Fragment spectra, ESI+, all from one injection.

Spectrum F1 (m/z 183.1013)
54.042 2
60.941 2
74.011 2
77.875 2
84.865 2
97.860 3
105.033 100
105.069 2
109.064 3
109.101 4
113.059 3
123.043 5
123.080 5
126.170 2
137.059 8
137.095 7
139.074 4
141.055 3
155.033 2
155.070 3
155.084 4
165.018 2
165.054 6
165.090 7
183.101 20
Likely formula C10H14O3 ([M+H]+, ion C10H15O3+). (p = 0.96). RT = 18 s.
Fragment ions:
105.033: C7H5O+ (loss of C3H10O2)
123.043: C7H7O2+ (loss of C3H8O)
123.080: C8H11O+ (loss of C2H4O2)
137.059: C8H9O2+ (loss of C2H6O)
137.095: C9H13O+ (loss of CH2O2)
165.090: C10H13O2+ (loss of H2O)
183.101: precursor

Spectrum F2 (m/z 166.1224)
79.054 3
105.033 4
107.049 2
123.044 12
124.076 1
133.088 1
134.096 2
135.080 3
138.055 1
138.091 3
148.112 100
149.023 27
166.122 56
Composition C10H16NO+; not identified further. Class: Benzene and substituted derivatives. (p = 1.00). RT = 100 s.
Fragment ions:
148.112: C10H14N+ (loss of H2O)
166.122: precursor

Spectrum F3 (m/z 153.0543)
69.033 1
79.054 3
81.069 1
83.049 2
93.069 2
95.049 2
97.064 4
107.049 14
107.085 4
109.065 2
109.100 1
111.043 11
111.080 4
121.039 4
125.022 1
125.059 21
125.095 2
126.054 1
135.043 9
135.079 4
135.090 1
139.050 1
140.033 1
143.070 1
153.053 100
Composition C8H9O3+; not identified further. (p = 1.00). RT = 86 s.
Fragment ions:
79.054: C6H7+ (loss of C2H2O3)
81.069: C6H9+ (loss of C2O3)
83.049: C5H7O+ (loss of C3H2O2)
95.049: C6H7O+ (loss of C2H2O2)
97.064: C6H9O+ (loss of C2O2)
107.049: C7H7O+ (loss of CH2O2)
109.065: C7H9O+ (loss of CO2)
111.043: C6H7O2+ (loss of C2H2O)
125.022: C6H5O3+ (loss of C2H4)
125.059: C7H9O2+ (loss of CO)
135.043: C8H7O2+ (loss of H2O)
153.053: precursor

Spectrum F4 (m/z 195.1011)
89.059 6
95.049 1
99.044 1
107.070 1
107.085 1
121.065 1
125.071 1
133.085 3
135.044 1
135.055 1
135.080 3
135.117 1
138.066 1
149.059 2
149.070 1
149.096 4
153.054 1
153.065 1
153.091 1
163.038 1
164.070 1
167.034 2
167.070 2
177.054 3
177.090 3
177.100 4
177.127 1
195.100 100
Likely formula C11H14O3 ([M+H]+, ion C11H15O3+). (p = 0.93). RT = 56 s.
Fragment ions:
95.049: C6H7O+
99.044: C5H7O2+ (loss of C6H8O)
107.070: C4H11O3+ (loss of C7H4)
107.085: C8H11+ (loss of C3H4O3)
121.065: C8H9O+ (loss of C3H6O2)
135.044: C8H7O2+ (loss of C3H8O)
135.080: C9H11O+ (loss of C2H4O2)
149.059: C9H9O2+ (loss of C2H6O)
149.096: C10H13O+ (loss of CH2O2)
153.054: C8H9O3+ (loss of C3H6)
153.091: C9H13O2+ (loss of C2H2O)
167.070: C9H11O3+ (loss of C2H4)
177.090: C11H13O2+ (loss of H2O)
195.100: precursor

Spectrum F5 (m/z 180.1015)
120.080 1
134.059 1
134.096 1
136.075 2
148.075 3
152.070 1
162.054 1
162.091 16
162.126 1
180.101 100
Composition C10H14NO2+; not identified further. (p = 1.00). RT = 75 s.
Fragment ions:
120.080: C8H10N+ (loss of C2H4O2)
134.096: C9H12N+ (loss of CH2O2)
136.075: C8H10NO+ (loss of C2H4O)
148.075: C9H10NO+ (loss of CH4O)
152.070: C8H10NO2+ (loss of C2H4)
162.091: C10H12NO+ (loss of H2O)
180.101: precursor

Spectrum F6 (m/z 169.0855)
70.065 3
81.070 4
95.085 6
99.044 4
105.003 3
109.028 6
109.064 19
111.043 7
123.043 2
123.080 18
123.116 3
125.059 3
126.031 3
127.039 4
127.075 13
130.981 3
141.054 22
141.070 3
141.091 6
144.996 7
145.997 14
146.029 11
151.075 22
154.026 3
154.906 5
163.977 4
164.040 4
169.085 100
Best formula C9H12O3 as [M+H]+; not identified further. RT = 47 s.
Fragment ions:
81.070: C6H9+ (loss of C3H4O3)
95.085: C7H11+ (loss of C2H2O3)
99.044: C5H7O2+ (loss of C4H6O)
109.028: C6H5O2+ (loss of C3H8O)
109.064: C7H9O+ (loss of C2H4O2)
111.043: C6H7O2+ (loss of C3H6O)
123.043: C7H7O2+ (loss of C2H6O)
123.080: C8H11O+ (loss of CH2O2)
125.059: C7H9O2+ (loss of C2H4O)
126.031: C6H6O3+•
127.039: C6H7O3+ (loss of C3H6)
127.075: C7H11O2+ (loss of C2H2O)
141.054: C7H9O3+ (loss of C2H4)
141.091: C8H13O2+ (loss of CO)
151.075: C9H11O2+ (loss of H2O)
169.085: precursor

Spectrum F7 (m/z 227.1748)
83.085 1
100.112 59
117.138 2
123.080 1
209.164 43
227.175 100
Composition C12H23N2O2+; not identified further. (p = 1.00). RT = 42 s.
Fragment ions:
100.112: C6H14N+
209.164: C12H21N2O+ (loss of H2O)
227.175: precursor

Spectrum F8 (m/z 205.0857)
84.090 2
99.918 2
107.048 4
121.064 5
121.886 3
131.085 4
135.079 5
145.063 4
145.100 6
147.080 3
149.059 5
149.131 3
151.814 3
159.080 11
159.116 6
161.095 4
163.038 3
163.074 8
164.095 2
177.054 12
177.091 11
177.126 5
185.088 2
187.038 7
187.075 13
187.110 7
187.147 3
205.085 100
Composition C12H13O3+; not identified further. (p = 0.98). RT = 22 s.
Fragment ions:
107.048: C7H7O+ (loss of C5H6O2)
121.064: C8H9O+ (loss of C4H4O2)
131.085: C10H11+ (loss of C2H2O3)
135.079: C9H11O+ (loss of C3H2O2)
147.080: C10H11O+ (loss of C2H2O2)
149.059: C9H9O2+ (loss of C3H4O)
159.080: C11H11O+ (loss of CH2O2)
161.095: C11H13O+ (loss of CO2)
163.038: C9H7O3+ (loss of C3H6)
163.074: C10H11O2+ (loss of C2H2O)
177.054: C10H9O3+ (loss of C2H4)
177.091: C11H13O2+ (loss of CO)
187.075: C12H11O2+ (loss of H2O)
205.085: precursor

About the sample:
Source given for the study: environmental samples
Mass spectrometer: LTQ Orbitrap Elite
Sample metadata: material: sea spray aerosol on filter
Title: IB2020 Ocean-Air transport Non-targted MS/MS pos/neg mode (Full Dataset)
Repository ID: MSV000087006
